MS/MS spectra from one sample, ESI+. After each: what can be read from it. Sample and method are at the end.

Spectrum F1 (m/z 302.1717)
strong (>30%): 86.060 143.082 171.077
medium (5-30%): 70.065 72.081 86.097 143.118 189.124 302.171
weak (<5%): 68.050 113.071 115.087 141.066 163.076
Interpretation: C13H24N3O5+; most likely C13H23N3O5 as [M+H]+. No structure assigned. Class: Carboxylic acids and derivatives. Confidence 0.98. Elutes at 1.0 min.
Candidates for C13H23N3O5 [M+H]+, with the chance of each: CC(C)CC(NC(=O)CNC(=O)C1CC(O)CN1)C(=O)O (in silico) 0.10 | CCC(C)C(NC(=O)CNC(=O)C1CC(O)CN1)C(=O)O (in silico) 0.06 | none of these 0.84
Fragment ions: 302.171: C13H24N3O5+ precursor | 189.124: C8H17N2O3+ (loss of C5H7NO2) | 171.077: C7H11N2O3+ (loss of C6H13NO2) | 143.118: C7H15N2O+ (loss of C6H9NO4) | 143.082: C6H11N2O2+ (loss of C7H13NO3) | 141.066: C6H9N2O2+ (loss of C7H15NO3) | 115.087: C5H11N2O+ (loss of C8H13NO4) | 86.097: C5H12N+ | 86.060: C4H8NO+ | 72.081: C4H10N+ | 70.065: C4H8N+

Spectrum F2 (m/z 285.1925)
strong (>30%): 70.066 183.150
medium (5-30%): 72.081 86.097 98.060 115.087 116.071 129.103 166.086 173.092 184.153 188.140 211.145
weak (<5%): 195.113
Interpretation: Level 3: C13H24N4O3 | [M+H]+ | Melanostatin or isomer | CC(C)CC(NC(=O)C1CCCN1)C(=O)NCC(N)=O. Compound class: Organic acids and derivatives / Carboxylic acids and derivatives. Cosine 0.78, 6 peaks. Elutes at 0.9 min.
Fragment ions: 211.145: C11H19N2O2+ (loss of C2H6N2O) | 188.140: C8H18N3O2+ (loss of C5H7NO) | 183.150: C10H19N2O+ (loss of C3H6N2O2) | 86.097: C5H12N+ (loss of C8H13N3O3) | 70.066: C4H8N+

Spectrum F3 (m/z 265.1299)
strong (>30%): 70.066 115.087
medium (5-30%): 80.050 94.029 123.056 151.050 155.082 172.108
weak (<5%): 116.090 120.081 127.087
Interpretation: C12H17N4O3+; most likely C12H16N4O3 as [M+H]+. No structure assigned. Class: Carboxylic acids and derivatives. Confidence 0.97. Elutes at 1.0 min.
Fragment ions: 172.108: C7H14N3O2+ (loss of C5H3NO) | 155.082: C7H11N2O2+ (loss of C5H6N2O) | 151.050: C7H7N2O2+ (loss of C5H10N2O) | 123.056: C6H7N2O+ (loss of C6H10N2O2) | 115.087: C5H11N2O+ (loss of C7H6N2O2) | 94.029: C5H4NO+ (loss of C7H13N3O2) | 80.050: C5H6N+ (loss of C7H11N3O3) | 70.066: C4H8N+ (loss of C8H9N3O3)

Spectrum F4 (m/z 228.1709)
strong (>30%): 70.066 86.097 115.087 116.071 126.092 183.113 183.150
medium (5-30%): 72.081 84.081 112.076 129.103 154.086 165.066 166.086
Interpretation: Composition C11H22N3O2+; not identified further. Confidence 0.97. Elutes at 0.9 min.
Fragment ions: 183.150: C10H19N2O+ (loss of CH3NO) | 183.113: C9H15N2O2+ (loss of C2H7N) | 154.086: C8H12NO2+ (loss of C3H10N2) | 129.103: C6H13N2O+ (loss of C5H9NO) | 126.092: C7H12NO+ (loss of C4H10N2O) | 116.071: C5H10NO2+ (loss of C6H12N2) | 115.087: C5H11N2O+ (loss of C6H11NO) | 112.076: C6H10NO+ (loss of C5H12N2O) | 86.097: C5H12N+ (loss of C6H10N2O2) | 84.081: C5H10N+ (loss of C6H12N2O2) | 72.081: C4H10N+ (loss of C7H12N2O2) | 70.066: C4H8N+ (loss of C7H14N2O2)

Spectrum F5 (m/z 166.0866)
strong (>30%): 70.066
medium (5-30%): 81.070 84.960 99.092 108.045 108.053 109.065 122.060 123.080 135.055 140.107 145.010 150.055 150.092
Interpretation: Composition C9H12NO2+; not identified further. Confidence 0.99. Elutes at 1.0 min.
Fragment ions: 150.055: C8H8NO2+ (loss of CH4) | 123.080: C8H11O+ (loss of HNCO) | 122.060: C7H8NO+ (loss of C2H4O) | 109.065: C7H9O+ (loss of C2H3NO) | 108.045: C6H6NO+ (loss of C3H6O) | 81.070: C6H9+ (loss of C3H3NO2) | 70.066: C4H8N+ (loss of C5H4O2)

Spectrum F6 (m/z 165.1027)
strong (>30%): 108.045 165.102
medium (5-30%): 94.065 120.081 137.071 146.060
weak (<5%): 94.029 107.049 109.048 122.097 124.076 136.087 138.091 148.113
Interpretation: Composition C9H13N2O+; not identified further. May be an in-source fragment. Confidence 0.99. Elutes at 0.9 min.
Fragment ions: 165.102: C9H13N2O+ precursor | 137.071: C7H9N2O+ (loss of C2H4) | 124.076: C7H10NO+ (loss of C2H3N) | 122.097: C8H12N+ (loss of HNCO) | 120.081: C8H10N+ (loss of CH3NO) | 108.045: C6H6NO+ (loss of C3H7N) | 107.049: C7H7O+ (loss of C2H6N2) | 94.065: C6H8N+ (loss of C3H5NO) | 94.029: C5H4NO+ (loss of C4H9N)

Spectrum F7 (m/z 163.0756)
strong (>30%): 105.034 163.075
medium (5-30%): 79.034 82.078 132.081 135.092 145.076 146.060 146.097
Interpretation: Composition C10H11O2+; not identified further. May be an in-source fragment. Confidence 1.00. Elutes at 1.0 min.
Fragment ions: 163.075: C10H11O2+ precursor | 105.034: C7H5O+ (loss of C3H6O)

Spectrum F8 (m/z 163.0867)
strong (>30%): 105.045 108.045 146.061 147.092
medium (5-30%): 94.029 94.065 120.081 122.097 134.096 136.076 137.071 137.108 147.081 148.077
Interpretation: Composition C9H11N2O+; not identified further. Confidence 0.95. Elutes at 0.9 min.
Fragment ions: 146.061: C9H8NO+ (loss of NH3) | 137.071: C7H9N2O+ (loss of C2H2) | 136.076: C8H10NO+ (loss of HCN) | 120.081: C8H10N+ (loss of HNCO) | 108.045: C6H6NO+ (loss of C3H5N) | 105.045: C6H5N2+ (loss of C3H6O) | 94.065: C6H8N+ (loss of C3H3NO) | 94.029: C5H4NO+ (loss of C4H7N)

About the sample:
Source: Homo sapiens
Acquired on: Q Exactive
Method: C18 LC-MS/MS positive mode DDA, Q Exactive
Treatment: hydrogen peroxide bleaching
Material: tooth crown (enamel and dentin)
Dataset: phase 3 300 human teeth samples
